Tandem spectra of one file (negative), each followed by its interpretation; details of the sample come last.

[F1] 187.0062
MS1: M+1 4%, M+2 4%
strong (>30%): 107.0488 [C7H7O- loss of SO3] 125.0959 187.0064 [C7H7O4S- (precursor)]
medium (5-30%): 79.9561 99.9241
weak (<5%): 80.9635 [HO3S- loss of C7H6O] 116.9270 142.0863 169.0860
Assignment: C7H7O4S-; most likely C7H8O4S as [M-H]-. No structure assigned. Estimated probability 0.98. Observed at 473 s. CE 30.
Candidates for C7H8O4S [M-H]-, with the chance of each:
o-cresol sulfate, Cc1ccccc1OS(=O)(=O)O, p=0.10
p-Cresol sulfate, Cc1ccc(OS(=O)(=O)O)cc1, p=0.09
(3-methylphenyl) hydrogen sulfate, Cc1cccc(OS(=O)(=O)O)c1, p=0.04
something else, p=0.77

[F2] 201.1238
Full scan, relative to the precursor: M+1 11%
strong (>30%): 74.0232 [C2H4NO2- loss of C7H13NO] 201.1239 [C9H17N2O3- (precursor)]
medium (5-30%): 110.0231 [C5H4NO2- loss of C4H13NO] 131.0814 [C5H11N2O2- loss of C4H6O] 141.1023 [C7H13N2O- loss of C2H4O2] 157.1337 [C8H17N2O- loss of CO2]
weak (<5%): 112.0753 [C6H10NO- loss of C3H7NO2]
Assignment: Composition C9H17N2O3-; not identified further. Class: Carboxylic acids and derivatives. Estimated probability 0.99. Observed at 126 s. CE 30.

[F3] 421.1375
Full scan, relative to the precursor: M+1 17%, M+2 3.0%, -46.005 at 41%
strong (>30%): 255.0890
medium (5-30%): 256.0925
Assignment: Composition C18H21N4O8-; not identified further. Class: Pteridines and derivatives. Estimated probability 1.00. Observed at 454 s. CE 30.

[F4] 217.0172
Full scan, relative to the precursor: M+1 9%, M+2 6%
strong (>30%): 137.0596 [C8H9O2- loss of SO3] 217.0171 [C8H9O5S- (precursor)]
medium (5-30%): 79.9558 80.9633 [HO3S- loss of C8H8O2] 88.0385
Assignment: C8H9O5S-; most likely C8H10O5S as [M-H]-. No structure assigned. Estimated probability 0.99. Observed at 366 s. CE 30.
Candidates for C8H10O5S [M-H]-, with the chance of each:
2-methoxy-4-methylphenol sulfate, COc1cc(C)ccc1OS(=O)(=O)O, p=0.12
(5-ethyl-2-hydroxyphenyl)oxidanesulfonic acid, CCc1ccc(O)c(OS(=O)(=O)O)c1, p=0.10
Tyrosol 4-sulfate, O=S(=O)(O)Oc1ccc(CCO)cc1, p=0.04
(4-ethyl-2-hydroxyphenyl) hydrogen sulfate, CCc1ccc(OS(=O)(=O)O)c(O)c1 (in silico), p=0.03
something else, p=0.71

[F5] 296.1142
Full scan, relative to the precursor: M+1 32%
strong (>30%): 164.0706 [C9H10NO2- loss of C5H8O4]
medium (5-30%): 101.0230 [C4H5O3- loss of C10H13NO3] 147.0440 [C9H7O2- loss of C5H11NO4]
weak (<5%): 165.0741
Assignment: C14H18NO6-; most likely C14H19NO6 as [M-H]-. No structure assigned. Estimated probability 0.98. Observed at 349 s. CE 30.
Candidates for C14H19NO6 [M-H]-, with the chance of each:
O=C(O)C(Cc1ccccc1)NC1OC(CO)C(O)C1O, p=0.25
O=C(O)C(Cc1ccccc1)NCC(=O)C(O)C(O)CO, p=0.15
O=C(O)C(Cc1ccccc1)NCC1(O)OCC(O)C1O, p=0.09
O=C(O)C(Cc1ccccc1)NC1OCC(O)C(O)C1O (in silico), p=0.04
something else, p=0.47

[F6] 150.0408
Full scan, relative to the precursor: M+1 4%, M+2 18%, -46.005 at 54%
strong (>30%): 108.0189 [C4H2N3O- loss of CH2N2] 133.0143 150.0410 [C5H4N5O- (precursor)]
medium (5-30%): 126.0293
Assignment: Composition C5H4N5O-; not identified further. Estimated probability 1.00. Observed at 190 s. CE 30.

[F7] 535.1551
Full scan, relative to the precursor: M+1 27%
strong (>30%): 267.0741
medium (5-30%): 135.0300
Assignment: Composition C20H23N8O10-; not identified further. Estimated probability 0.99. Observed at 214 s. CE 30.

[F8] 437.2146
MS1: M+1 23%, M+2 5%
strong (>30%): 88.0389 [C3H6NO2-] 218.1031 [C9H16NO5-]
medium (5-30%): 146.0810 [C6H12NO3-] 219.1064
Assignment: Composition C18H33N2O10-; not identified further. Estimated probability 1.00. Observed at 126 s. CE 30.

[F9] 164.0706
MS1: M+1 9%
strong (>30%): 147.0440 [C9H7O2- loss of NH3] 164.0707 [C9H10NO2- (precursor)]
medium (5-30%): 72.0075 [C2H2NO2- loss of C7H8] 148.0474
Assignment: Composition C9H10NO2-; not identified further. Class: Carboxylic acids and derivatives. Estimated probability 1.00. Observed at 324 s. CE 30.

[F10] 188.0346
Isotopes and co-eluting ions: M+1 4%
strong (>30%): 144.0443 [C9H6NO- loss of CO2]
medium (5-30%): 125.0957 188.0343 [C10H6NO3- (precursor)]
weak (<5%): 145.0476
Assignment: C10H6NO3-; most likely C10H7NO3 as [M-H]-. No structure assigned. Estimated probability 0.99. Observed at 359 s. CE 30.
Candidates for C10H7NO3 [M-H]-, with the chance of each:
Kynurenic acid, O=C(O)c1cc(=O)c2ccccc2[nH]1, p=0.16
O=C(O)c1cc2ccccc2[nH]c1=O, p=0.03
something else, p=0.81

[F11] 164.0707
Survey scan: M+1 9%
strong (>30%): 147.0439 [C9H7O2- loss of NH3] 164.0708 [C9H10NO2- (precursor)]
medium (5-30%): 59.0121 [C2H3O2- loss of C7H7N] 72.0075 [C2H2NO2- loss of C7H8] 75.0072 119.0487 [C8H7O- loss of CH3NO] 120.0444 [C7H6NO- loss of C2H4O] 121.0279 [C7H5O2- loss of C2H5N] 129.0181 148.0470
Assignment: Composition C9H10NO2-; not identified further. Estimated probability 1.00. Observed at 393 s. CE 30.

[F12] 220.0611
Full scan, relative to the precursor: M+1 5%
strong (>30%): 100.0024 [C3H2NO3- loss of C8H8O] 119.0488 [C8H7O- loss of C3H3NO3] 176.0703 [C10H10NO2- loss of CO2]
medium (5-30%): 120.0514 137.1277 146.0598 [C9H8NO- loss of C2H2O3] 152.1567 208.7644 220.0610 [C11H10NO4- (precursor)]
Assignment: Composition C11H10NO4-; not identified further. Estimated probability 1.00. Observed at 356 s. CE 30.

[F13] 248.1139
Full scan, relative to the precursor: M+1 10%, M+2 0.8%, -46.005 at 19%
strong (>30%): 116.0703 [C5H10NO2- loss of C5H8O4] 203.0057
medium (5-30%): 101.0230 [C4H5O3- loss of C6H13NO3] 135.0300 [C4H7O5- loss of C6H11NO] 151.0388 [C8H7O3- loss of C2H11NO3] 175.0104 180.0659 [C9H10NO3- loss of CH8O3]
weak (<5%): 169.0500 [C8H9O4- loss of C2H9NO2]
Assignment: Composition C10H18NO6-; not identified further. Class: Carboxylic acids and derivatives. Estimated probability 0.99. Observed at 125 s. CE 30.

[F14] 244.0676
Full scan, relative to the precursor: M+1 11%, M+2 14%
strong (>30%): 216.0725 [C6H10N5O4- loss of CO]
medium (5-30%): 130.0861 214.0568 [C6H8N5O4- loss of CH2O] 217.0739 244.0677 [C7H10N5O5- (precursor)]
Assignment: The ion is best explained as C7H10N5O5-. Observed at 130 s. CE 30.

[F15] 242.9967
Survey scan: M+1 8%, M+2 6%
strong (>30%): 163.0390 [C9H7O3- loss of SO3]
medium (5-30%): 110.0233 119.0489 [C8H7O- loss of CO5S] 130.9823 242.9977
weak (<5%): 96.9586 [HO4S- loss of C9H6O2] 158.9777
Assignment: C9H7O6S-; most likely C9H8O6S as [M-H]-. No structure assigned. Estimated probability 0.98. Observed at 122 s. CE 30.

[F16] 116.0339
strong (>30%): 73.0279 [C3H5O2- loss of HNCO] 99.9243
medium (5-30%): 59.0121 [C2H3O2- loss of C2H3NO] 71.0485 72.0439 [C3H6NO- loss of CO2] 74.0232 [C2H4NO2- loss of C2H2O] 88.0388 [C3H6NO2- loss of CO] 98.0233 [C4H4NO2- loss of H2O] 99.0074 [C4H3O3- loss of NH3] 102.9870 104.9845 116.0339 [C4H6NO3- (precursor)]
Assignment: C4H6NO3-; most likely C4H7NO3 as [M-H]-. No structure assigned. Estimated probability 0.96. Observed at 210 s. CE 30.
Candidates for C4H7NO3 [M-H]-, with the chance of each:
Succinamic acid, NC(=O)CCC(=O)O, p=0.30
3-amino-2-methyl-3-oxopropanoic acid, CC(C(N)=O)C(=O)O, p=0.05
something else, p=0.65

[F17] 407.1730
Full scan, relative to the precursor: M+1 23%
strong (>30%): 203.0822 [C11H11N2O2-]
medium (5-30%): 116.0490 [C8H6N-]
weak (<5%): 159.0916 [C10H11N2-]
Assignment: Composition C22H23N4O4-; not identified further. Estimated probability 0.99. Observed at 379 s. CE 30.

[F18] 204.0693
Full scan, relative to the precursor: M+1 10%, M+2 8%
strong (>30%): 116.0493 [C8H6N- loss of H8O3S] 126.0911 [C7H12NO- loss of CH2O2S] 204.0667 [C8H14NO3S- (precursor)]
medium (5-30%): 72.0075 [C2H2NO2- loss of C6H12OS] 74.0231 [C2H4NO2- loss of C6H10OS] 142.0646 158.0599 159.0917 160.0385
Assignment: C8H14NO3S-; most likely C8H15NO3S as [M-H]-. No structure assigned. Estimated probability 0.98. Observed at 387 s. CE 30.
Candidates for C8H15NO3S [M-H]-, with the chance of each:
2-(pentanoylamino)-3-sulfanylpropanoic acid, CCCCC(=O)NC(CS)C(=O)O, p=0.17
CCC(C)C(=O)NC(CS)C(=O)O (in silico), p=0.03
something else, p=0.80

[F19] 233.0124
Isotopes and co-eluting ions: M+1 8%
strong (>30%): 153.0546 [C8H9O3- loss of SO3] 233.0125 [C8H9O6S- (precursor)]
medium (5-30%): 80.9634 [HO3S- loss of C8H8O3]
weak (<5%): 79.9557
Assignment: C8H9O6S-; most likely C8H10O6S as [M-H]-. No structure assigned. Estimated probability 0.98. Observed at 352 s. CE 30.
Candidates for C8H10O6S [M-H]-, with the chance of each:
Hydroxy Tyrosol 4-Sulfate, O=S(=O)(O)Oc1ccc(CCO)cc1O, p=0.09
Hydroxytyrosol 3'-sulfate, O=S(=O)(O)Oc1cc(CCO)ccc1O, p=0.06
something else, p=0.85

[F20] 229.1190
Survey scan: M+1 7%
strong (>30%): 157.1336 [C8H17N2O- loss of C2O3] 180.1023 183.1132 [C9H15N2O2- loss of CH2O2] 185.1289 [C9H17N2O2- loss of CO2] 229.1193 [C10H17N2O4- (precursor)]
medium (5-30%): 72.0439 [C3H6NO- loss of C7H11NO3]
weak (<5%): 145.0973 [C6H13N2O2- loss of C4H4O2] 167.1178 [C9H15N2O- loss of CH2O3] 184.1164
Assignment: Formula only (level 4): ion C10H17N2O4-; adduct uncertain. Observed at 125 s. CE 30.

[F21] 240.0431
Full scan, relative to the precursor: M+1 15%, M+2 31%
strong (>30%): 125.0151 [C7H6Cl- loss of C4H5NO3] 181.0053 [C9H6ClO2- loss of C2H5NO] 198.0323 [C9H9ClNO2- loss of C2H2O]
medium (5-30%): 58.0279 [C2H4NO- loss of C9H7ClO2] 74.0232 [C2H4NO2- loss of C9H7ClO] 137.0149 [C8H6Cl- loss of C3H5NO3] 240.0437 [C11H11ClNO3- (precursor)]
weak (<5%): 182.0079 222.1248
Assignment: C11H11ClNO3-; most likely C11H12ClNO3 as [M-H]-. No structure assigned. Class: Carboxylic acids and derivatives. Estimated probability 1.00. Observed at 433 s. CE 30.
Candidates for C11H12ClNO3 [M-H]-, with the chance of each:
N-acetyl-4-chlorophenylalanine, CC(=O)NC(Cc1ccc(Cl)cc1)C(=O)O, p=0.17
2-acetamido-3-(2-chlorophenyl)propanoic acid, CC(=O)NC(Cc1ccccc1Cl)C(=O)O, p=0.14
2-acetamido-3-(3-chlorophenyl)propanoic acid, CC(=O)NC(Cc1cccc(Cl)c1)C(=O)O, p=0.04
something else, p=0.65

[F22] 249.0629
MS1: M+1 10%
strong (>30%): 135.0299 [C5H3N4O- loss of C5H6O3]
medium (5-30%): 79.9558 249.0623 [C10H9N4O4- (precursor)]
weak (<5%): 169.0494
Assignment: C10H9N4O4-; most likely C10H10N4O4 as [M-H]-. No structure assigned. Estimated probability 0.98. Observed at 356 s. CE 30.

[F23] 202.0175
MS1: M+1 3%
strong (>30%): 79.9558 122.0599 [C7H8NO- loss of SO3] 202.0172 [C7H8NO4S- (precursor)]
medium (5-30%): 116.9268 123.0440 [C7H7O2- loss of HNO2S]
weak (<5%): 59.0120 [C2H3O2- loss of C5H5NO2S] 74.0229 [C2H4NO2- loss of C5H4O2S]
Assignment: C7H8NO4S-; most likely C7H9NO4S as [M-H]-. No structure assigned. Estimated probability 0.98. Observed at 414 s. CE 30.
Candidates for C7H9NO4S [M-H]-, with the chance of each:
NCc1cccc(OS(=O)(=O)O)c1 (in silico), p=0.07
2-amino-p-cresol sulfate, Cc1ccc(OS(=O)(=O)O)cc1N, p=0.04
something else, p=0.89

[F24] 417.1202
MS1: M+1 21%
strong (>30%): 85.0280 [C4H5O2-] 113.0230 [C5H5O3-]
medium (5-30%): 59.0123 [C2H3O2-] 71.0121 [C3H3O2-] 75.0069 [C2H3O3-] 87.0070 [C3H3O3-] 89.0227 [C3H5O3-] 95.0121 [C5H3O2-] 99.0071 [C4H3O3-] 117.0179 [C4H5O4-] 121.0279 [C7H5O2-] 129.0177 [C5H5O4-] 175.0235 [C6H7O6-] 241.0876
Assignment: C21H21O9-; most likely C21H22O9 as [M-H]-. No structure assigned. Estimated probability 0.99. Observed at 470 s. CE 30.
Candidates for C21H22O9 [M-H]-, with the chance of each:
Equol 4'-O-glucuronide, O=C(O)C1OC(Oc2ccc(C3COc4cc(O)ccc4C3)cc2)C(O)C(O)C1O, p=0.15
Equol 7-O-glucuronide, O=C(O)C1OC(Oc2ccc3c(c2)OCC(c2ccc(O)cc2)C3)C(O)C(O)C1O, p=0.13
something else, p=0.72

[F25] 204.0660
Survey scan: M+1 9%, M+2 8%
strong (>30%): 160.0758 [C10H10NO- loss of CO2]
medium (5-30%): 82.0281 [C4H4NO- loss of C7H6O2] 130.0648 [C9H8N- loss of C2H2O3] 160.0388 [C9H6NO2- loss of C2H4O] 204.0663 [C11H10NO3- (precursor)]
weak (<5%): 161.0787
Assignment: C11H10NO3-; most likely C11H11NO3 as [M-H]-. No structure assigned. Estimated probability 0.98. Observed at 447 s. CE 30.
Candidates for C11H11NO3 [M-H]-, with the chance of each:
N-Cinnamoylglycine, O=C(O)CNC(=O)C=Cc1ccccc1, p=0.47
something else, p=0.53

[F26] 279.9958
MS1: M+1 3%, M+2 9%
strong (>30%): 200.0017 [C7H6NO4S- loss of CH4O2S]
medium (5-30%): 78.9841 [CH3O2S-] 120.0438 [C7H6NO- loss of CH4O5S2] 279.9964
weak (<5%): 201.0038
Assignment: C8H10NO6S2-; most likely C8H11NO6S2 as [M-H]-. No structure assigned. Estimated probability 0.98. Observed at 351 s. CE 30.

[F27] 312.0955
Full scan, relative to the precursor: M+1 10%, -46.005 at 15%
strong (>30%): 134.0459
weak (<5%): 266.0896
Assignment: Composition C11H14N5O6-; not identified further. Estimated probability 1.00. Observed at 345 s. CE 30.

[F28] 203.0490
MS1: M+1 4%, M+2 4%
strong (>30%): 74.0234 [C2H4NO2- loss of C5H7NOS] 125.0708 [C6H9N2O- loss of CH2O2S] 157.0606 [C6H9N2O3- loss of CH2S] 169.0611 [C7H9N2O3- loss of H2S]
medium (5-30%): 66.9404 156.9977 161.1082 203.0496 [C7H11N2O3S- (precursor)]
Assignment: Best formula C7H12N2O3S as [M-H]-; not identified further. Observed at 295 s. CE 30.

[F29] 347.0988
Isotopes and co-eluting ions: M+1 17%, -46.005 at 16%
strong (>30%): 138.0308 139.0382 [C7H7O3-]
medium (5-30%): 71.0119 [C3H3O2-] 85.0276 [C4H5O2-] 113.0225 [C5H5O3-] 127.9312 137.0231 [C7H5O3-] 157.9925 161.0445 [C6H9O5- loss of C8H10O5] 162.9608 181.0496 [C9H9O4- loss of C5H10O6] 250.0565 273.8772 278.0533 301.0953
Assignment: Composition C14H19O10-; not identified further. Estimated probability 1.00. Observed at 326 s. CE 30.

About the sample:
Sample origin: Mus musculus
Acquired on: Thermo Q Exactive Orbitrap
Preparation in this study: 20 mg kidney homogenized in cold methanol with 2-chlorophenylalanine, filtered; HSS T3 reversed-phase UPLC, Q Exactive Orbitrap, positive and negative modes.
Method: negative mode
Time: day 21 after surgery
Material: kidney
Treatment: sham surgery
Strain: C57BL/6
Study: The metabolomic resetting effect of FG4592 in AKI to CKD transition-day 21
